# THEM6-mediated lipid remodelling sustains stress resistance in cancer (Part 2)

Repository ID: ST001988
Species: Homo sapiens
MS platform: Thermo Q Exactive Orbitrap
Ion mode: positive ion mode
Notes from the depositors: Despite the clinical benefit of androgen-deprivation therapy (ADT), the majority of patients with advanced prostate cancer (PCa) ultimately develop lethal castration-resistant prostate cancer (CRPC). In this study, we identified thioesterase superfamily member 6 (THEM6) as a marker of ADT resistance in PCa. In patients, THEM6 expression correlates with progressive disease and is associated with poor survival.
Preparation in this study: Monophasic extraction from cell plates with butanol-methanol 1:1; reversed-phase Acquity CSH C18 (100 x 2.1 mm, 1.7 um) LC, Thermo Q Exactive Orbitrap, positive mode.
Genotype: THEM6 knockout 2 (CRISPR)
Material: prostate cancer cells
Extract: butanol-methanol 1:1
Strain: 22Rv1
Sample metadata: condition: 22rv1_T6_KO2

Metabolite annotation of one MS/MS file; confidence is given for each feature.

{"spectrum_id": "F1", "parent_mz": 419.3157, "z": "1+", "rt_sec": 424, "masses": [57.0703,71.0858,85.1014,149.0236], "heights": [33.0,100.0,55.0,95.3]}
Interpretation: Formula only (level 4): ion C26H43O4+; adduct uncertain.
Peak formulas, by exact mass: 57.0703: C4H9+; 71.0858: C5H11+; 85.1014: C6H13+; 149.0236: C8H5O3+

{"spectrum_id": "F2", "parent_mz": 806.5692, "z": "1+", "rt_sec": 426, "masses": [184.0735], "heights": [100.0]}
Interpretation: C46H81NO8P+; most likely C46H80NO8P as [M+H]+. No structure assigned. Class: Glycerophospholipids. Confidence 0.92.
Peak formulas, by exact mass: 184.0735: C5H15NO4P+

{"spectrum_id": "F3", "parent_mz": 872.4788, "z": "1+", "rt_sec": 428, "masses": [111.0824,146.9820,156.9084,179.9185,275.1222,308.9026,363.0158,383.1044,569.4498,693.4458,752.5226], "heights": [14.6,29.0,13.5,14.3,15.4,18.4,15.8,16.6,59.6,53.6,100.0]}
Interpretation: Not annotated.

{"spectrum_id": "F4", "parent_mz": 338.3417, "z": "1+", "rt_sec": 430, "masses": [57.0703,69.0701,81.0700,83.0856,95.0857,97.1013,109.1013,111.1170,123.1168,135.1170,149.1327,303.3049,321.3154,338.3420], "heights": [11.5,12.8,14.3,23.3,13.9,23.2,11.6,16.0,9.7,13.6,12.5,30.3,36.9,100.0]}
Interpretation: FA 22:1 amide, C22H43NO, [M+H]+ (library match). (fatty acid amide).
Peak formulas, by exact mass: 57.0703: C4H9+; 69.0701: C5H9+; 81.0700: C6H9+; 83.0856: C6H11+; 95.0857: C7H11+; 97.1013: C7H13+; 109.1013: C8H13+; 111.1170: C8H15+; 123.1168: C9H15+; 135.1170: C10H15+; 149.1327: C11H17+ (C11H27NO lost); 303.3049: C22H39+ (H2O + NH3 lost); 321.3154: C22H41O+ (NH3 lost); 338.3420: precursor

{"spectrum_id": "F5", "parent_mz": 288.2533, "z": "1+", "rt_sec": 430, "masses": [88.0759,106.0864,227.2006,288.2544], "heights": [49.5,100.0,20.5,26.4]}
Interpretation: Putatively Lauryl diethanolamide (C16H33NO3, [M+H]+): CCCCCCCCCCCC(=O)N(CCO)CCO Branching and double-bond position are not determined by this spectrum. Class: Lipids and lipid-like molecules > Fatty Acyls.
Peak formulas, by exact mass: 88.0759: C4H10NO+; 106.0864: C4H12NO2+ (C12H22O lost); 227.2006: C14H27O2+ (C2H7NO lost); 288.2544: precursor

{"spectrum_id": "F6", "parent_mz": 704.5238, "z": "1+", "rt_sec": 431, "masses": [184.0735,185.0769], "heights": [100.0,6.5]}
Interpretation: Lipid PC 30:1 (C38H74NO8P, [M+H]+); chains and positions are not fixed. Confidence 0.98.
Peak formulas, by exact mass: 184.0735: C5H15NO4P+

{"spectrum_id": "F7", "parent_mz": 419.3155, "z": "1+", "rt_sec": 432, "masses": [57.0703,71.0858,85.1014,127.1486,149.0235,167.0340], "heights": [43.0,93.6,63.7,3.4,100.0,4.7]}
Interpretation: Formula only (level 4): ion C26H43O4+; adduct uncertain.
Peak formulas, by exact mass: 57.0703: C4H9+; 71.0858: C5H11+; 85.1014: C6H13+; 149.0235: C8H5O3+; 167.0340: C8H7O4+

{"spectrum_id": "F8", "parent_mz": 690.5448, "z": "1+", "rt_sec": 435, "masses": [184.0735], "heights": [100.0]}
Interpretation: [M+H]+ of PC O-30:1, C38H76NO7P (rule-based lipid annotation).
Peak formulas, by exact mass: 184.0735: C5H15NO4P+

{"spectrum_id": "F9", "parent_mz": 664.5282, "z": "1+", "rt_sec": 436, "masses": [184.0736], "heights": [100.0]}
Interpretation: Level 3: PC O-28:0 | C36H74NO7P | [M+H]+.
Peak formulas, by exact mass: 184.0736: C5H15NO4P+

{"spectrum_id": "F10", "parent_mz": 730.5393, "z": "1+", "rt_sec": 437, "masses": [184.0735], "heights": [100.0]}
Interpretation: Composition C40H77NO8P+; not identified further. Confidence 0.91.
Peak formulas, by exact mass: 184.0735: C5H15NO4P+

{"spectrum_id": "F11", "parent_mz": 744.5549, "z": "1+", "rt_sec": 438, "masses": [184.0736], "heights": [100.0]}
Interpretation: Composition C41H79NO8P+; not identified further. Class: Glycerophospholipids. Confidence 0.93.
Peak formulas, by exact mass: 184.0736: C5H15NO4P+

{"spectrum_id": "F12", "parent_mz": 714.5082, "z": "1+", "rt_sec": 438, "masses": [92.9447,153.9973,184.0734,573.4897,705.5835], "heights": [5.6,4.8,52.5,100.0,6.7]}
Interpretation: Composition C39H73NO8P+; not identified further. Class: Glycerophospholipids. Confidence 0.95.
Peak formulas, by exact mass: 184.0734: C5H15NO4P+; 573.4897: C37H65O4+ (C2H8NO4P lost)

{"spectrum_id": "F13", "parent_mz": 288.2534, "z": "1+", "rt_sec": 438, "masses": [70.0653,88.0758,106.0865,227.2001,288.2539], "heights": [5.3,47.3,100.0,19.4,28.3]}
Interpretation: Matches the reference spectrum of Lauryl diethanolamide. Formula C16H33NO3, ion [M+H]+, structure CCCCCCCCCCCC(=O)N(CCO)CCO. Chain, branch and double-bond positions are not determined.
Peak formulas, by exact mass: 70.0653: C4H8N+; 88.0758: C4H10NO+; 106.0865: C4H12NO2+ (C12H22O lost); 227.2001: C14H27O2+ (C2H7NO lost); 288.2539: precursor

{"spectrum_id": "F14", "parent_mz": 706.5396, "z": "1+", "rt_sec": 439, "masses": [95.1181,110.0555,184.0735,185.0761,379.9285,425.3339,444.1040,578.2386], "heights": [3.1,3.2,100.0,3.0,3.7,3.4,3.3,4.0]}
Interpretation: Lipid: PC 30:0 (C38H76NO8P, [M+H]+). Only the total of carbons and double bonds is known.
Peak formulas, by exact mass: 184.0735: C5H15NO4P+

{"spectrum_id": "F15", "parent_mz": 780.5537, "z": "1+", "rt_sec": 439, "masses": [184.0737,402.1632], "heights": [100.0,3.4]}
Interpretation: PC 36:5, C44H78NO8P, [M+H]+; phosphatidylcholine by its class-specific fragments.
Peak formulas, by exact mass: 184.0737: C5H15NO4P+

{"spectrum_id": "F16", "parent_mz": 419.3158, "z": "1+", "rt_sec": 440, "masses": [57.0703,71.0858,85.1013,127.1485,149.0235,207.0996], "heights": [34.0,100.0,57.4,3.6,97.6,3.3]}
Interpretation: Precursor ion composition C26H43O4+; no structure assigned.
Peak formulas, by exact mass: 57.0703: C4H9+; 71.0858: C5H11+; 85.1013: C6H13+; 149.0235: C8H5O3+

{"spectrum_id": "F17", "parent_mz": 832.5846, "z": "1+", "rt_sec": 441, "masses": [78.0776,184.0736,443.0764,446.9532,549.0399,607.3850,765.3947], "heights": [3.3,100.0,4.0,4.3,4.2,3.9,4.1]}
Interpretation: phosphatidylcholine; PC 40:7; C48H82NO8P; [M+H]+.
Peak formulas, by exact mass: 184.0736: C5H15NO4P+

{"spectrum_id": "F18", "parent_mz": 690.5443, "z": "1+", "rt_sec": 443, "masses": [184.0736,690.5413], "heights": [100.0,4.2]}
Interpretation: Lipid PC O-30:1 (C38H76NO7P, [M+H]+); chains and positions are not fixed. Confidence 0.90.
Peak formulas, by exact mass: 184.0736: C5H15NO4P+; 690.5413: precursor

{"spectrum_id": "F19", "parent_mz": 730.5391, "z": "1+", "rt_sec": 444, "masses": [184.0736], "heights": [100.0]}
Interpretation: Composition C40H77NO8P+; not identified further. Class: Glycerophospholipids. Confidence 0.91.
Peak formulas, by exact mass: 184.0736: C5H15NO4P+

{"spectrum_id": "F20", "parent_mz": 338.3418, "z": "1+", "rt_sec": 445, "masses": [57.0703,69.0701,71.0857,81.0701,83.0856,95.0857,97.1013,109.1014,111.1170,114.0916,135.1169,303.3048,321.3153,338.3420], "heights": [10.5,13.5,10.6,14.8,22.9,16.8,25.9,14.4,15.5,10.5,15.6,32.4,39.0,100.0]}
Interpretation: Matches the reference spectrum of FA 22:1 amide: C22H43NO, ion [M+H]+. (fatty acid amide).
Peak formulas, by exact mass: 57.0703: C4H9+; 69.0701: C5H9+; 71.0857: C5H11+; 81.0701: C6H9+; 83.0856: C6H11+; 95.0857: C7H11+; 97.1013: C7H13+; 109.1014: C8H13+; 111.1170: C8H15+; 114.0916: C6H12NO+; 135.1169: C10H15+; 303.3048: C22H39+ (H2O + NH3 lost); 321.3153: C22H41O+ (NH3 lost); 338.3420: precursor

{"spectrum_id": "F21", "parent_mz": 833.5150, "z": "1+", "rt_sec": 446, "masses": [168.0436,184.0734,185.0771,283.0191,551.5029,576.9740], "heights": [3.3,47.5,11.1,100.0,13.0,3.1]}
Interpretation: No annotation.

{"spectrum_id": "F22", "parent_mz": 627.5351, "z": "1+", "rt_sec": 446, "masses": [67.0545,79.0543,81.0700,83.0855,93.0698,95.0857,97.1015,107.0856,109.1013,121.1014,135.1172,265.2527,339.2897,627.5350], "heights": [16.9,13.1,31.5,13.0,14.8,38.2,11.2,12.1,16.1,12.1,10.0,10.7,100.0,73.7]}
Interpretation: C41H71O4+; most likely C41H72O5 as [M+H-H2O]+. No structure assigned. Class: Glycerolipids. Confidence 0.94.
Peak formulas, by exact mass: 67.0545: C5H7+; 79.0543: C6H7+; 81.0700: C6H9+; 83.0855: C6H11+; 93.0698: C7H9+; 95.0857: C7H11+; 97.1015: C7H13+; 107.0856: C8H11+; 109.1013: C8H13+; 121.1014: C9H13+; 135.1172: C10H15+; 265.2527: C18H33O+; 339.2897: C21H39O3+; 627.5350: precursor

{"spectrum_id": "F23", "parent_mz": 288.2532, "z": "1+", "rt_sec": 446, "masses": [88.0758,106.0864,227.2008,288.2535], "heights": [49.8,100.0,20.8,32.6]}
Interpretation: Putatively Lauryl diethanolamide (C16H33NO3, [M+H]+): CCCCCCCCCCCC(=O)N(CCO)CCO Branching and double-bond position are not determined by this spectrum.
Peak formulas, by exact mass: 88.0758: C4H10NO+; 106.0864: C4H12NO2+ (C12H22O lost); 227.2008: C14H27O2+ (C2H7NO lost); 288.2535: precursor

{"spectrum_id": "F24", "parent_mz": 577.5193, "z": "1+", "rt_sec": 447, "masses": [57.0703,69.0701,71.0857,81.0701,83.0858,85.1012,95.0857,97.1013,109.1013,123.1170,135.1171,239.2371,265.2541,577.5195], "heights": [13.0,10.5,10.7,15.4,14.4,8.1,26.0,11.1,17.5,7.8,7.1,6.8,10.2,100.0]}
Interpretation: Composition C37H69O4+; not identified further. Confidence 1.00.
Peak formulas, by exact mass: 57.0703: C4H9+; 69.0701: C5H9+; 71.0857: C5H11+; 81.0701: C6H9+; 83.0858: C6H11+; 85.1012: C6H13+; 95.0857: C7H11+; 97.1013: C7H13+; 109.1013: C8H13+; 123.1170: C9H15+; 135.1171: C10H15+; 239.2371: C16H31O+; 577.5195: precursor

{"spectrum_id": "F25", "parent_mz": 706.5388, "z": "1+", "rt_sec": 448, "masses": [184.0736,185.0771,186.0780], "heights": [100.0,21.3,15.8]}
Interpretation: Lipid: PC 30:0 (C38H76NO8P, [M+H]+). Sum composition; the individual chains are not resolved.
Peak formulas, by exact mass: 184.0736: C5H15NO4P+

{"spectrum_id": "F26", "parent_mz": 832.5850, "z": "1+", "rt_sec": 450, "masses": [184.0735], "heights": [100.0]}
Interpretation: phosphatidylcholine; PC 40:7; C48H82NO8P; [M+H]+. Only the total of carbons and double bonds is known.
Peak formulas, by exact mass: 184.0735: C5H15NO4P+

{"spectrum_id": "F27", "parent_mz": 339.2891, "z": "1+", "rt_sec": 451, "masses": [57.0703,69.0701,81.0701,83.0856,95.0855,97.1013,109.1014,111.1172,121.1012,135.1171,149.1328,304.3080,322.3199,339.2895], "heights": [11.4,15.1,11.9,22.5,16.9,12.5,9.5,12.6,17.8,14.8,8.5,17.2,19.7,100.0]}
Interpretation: Composition C21H39O3+; not identified further. May be an in-source fragment. Confidence 0.97.
Peak formulas, by exact mass: 57.0703: C4H9+; 69.0701: C5H9+; 81.0701: C6H9+; 83.0856: C6H11+; 95.0855: C7H11+; 97.1013: C7H13+; 109.1014: C8H13+; 111.1172: C8H15+; 121.1012: C9H13+; 135.1171: C10H15+; 149.1328: C11H17+ (C10H22O3 lost); 339.2895: precursor

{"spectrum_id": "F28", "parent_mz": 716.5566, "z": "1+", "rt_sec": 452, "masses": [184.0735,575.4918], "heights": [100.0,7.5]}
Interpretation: Lipid: PC O-32:2 (C40H78NO7P, [M+H]+). Sum composition; the individual chains are not resolved.
Peak formulas, by exact mass: 184.0735: C5H15NO4P+

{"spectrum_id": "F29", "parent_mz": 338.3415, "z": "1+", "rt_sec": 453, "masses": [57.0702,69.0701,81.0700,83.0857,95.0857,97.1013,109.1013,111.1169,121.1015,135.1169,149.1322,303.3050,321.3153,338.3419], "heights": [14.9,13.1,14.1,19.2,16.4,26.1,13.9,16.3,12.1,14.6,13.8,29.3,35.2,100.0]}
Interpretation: FA 22:1 amide, C22H43NO, [M+H]+ (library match).
Peak formulas, by exact mass: 57.0702: C4H9+; 69.0701: C5H9+; 81.0700: C6H9+; 83.0857: C6H11+; 95.0857: C7H11+; 97.1013: C7H13+; 109.1013: C8H13+; 111.1169: C8H15+; 121.1015: C9H13+; 135.1169: C10H15+; 149.1322: C11H17+ (C11H27NO lost); 303.3050: C22H39+ (H2O + NH3 lost); 321.3153: C22H41O+ (NH3 lost); 338.3419: precursor

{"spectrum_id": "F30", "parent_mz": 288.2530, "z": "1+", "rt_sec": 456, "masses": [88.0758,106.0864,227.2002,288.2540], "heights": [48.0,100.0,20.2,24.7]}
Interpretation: [M+H]+, C16H33NO3, CCCCCCCCCCCC(=O)N(CCO)CCO, Lauryl diethanolamide [level 2] The spectrum does not place double bonds or branches.
Peak formulas, by exact mass: 88.0758: C4H10NO+; 106.0864: C4H12NO2+ (C12H22O lost); 227.2002: C14H27O2+ (C2H7NO lost); 288.2540: precursor

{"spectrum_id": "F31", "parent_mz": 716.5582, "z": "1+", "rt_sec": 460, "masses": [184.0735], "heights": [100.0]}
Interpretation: [M+H]+ of PC O-32:2, C40H78NO7P (rule-based lipid annotation).
Peak formulas, by exact mass: 184.0735: C5H15NO4P+

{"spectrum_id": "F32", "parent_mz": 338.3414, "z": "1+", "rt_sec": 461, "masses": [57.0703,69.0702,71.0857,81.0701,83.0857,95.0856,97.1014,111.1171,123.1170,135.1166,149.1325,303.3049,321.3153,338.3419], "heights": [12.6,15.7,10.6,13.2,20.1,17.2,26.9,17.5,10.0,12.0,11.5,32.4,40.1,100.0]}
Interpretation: FA 22:1 amide, C22H43NO, [M+H]+ (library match).
Peak formulas, by exact mass: 57.0703: C4H9+; 69.0702: C5H9+; 71.0857: C5H11+; 81.0701: C6H9+; 83.0857: C6H11+; 95.0856: C7H11+; 97.1014: C7H13+; 111.1171: C8H15+; 123.1170: C9H15+; 135.1166: C10H15+; 149.1325: C11H17+ (C11H27NO lost); 303.3049: C22H39+ (H2O + NH3 lost); 321.3153: C22H41O+ (NH3 lost); 338.3419: precursor

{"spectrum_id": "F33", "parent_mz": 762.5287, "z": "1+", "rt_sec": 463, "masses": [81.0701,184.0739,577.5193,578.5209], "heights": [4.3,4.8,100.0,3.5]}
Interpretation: phosphatidylserine; PS 34:1; C40H76NO10P; [M+H]+.
Peak formulas, by exact mass: 81.0701: C6H9+; 577.5193: C37H69O4+ (C3H8NO6P lost)
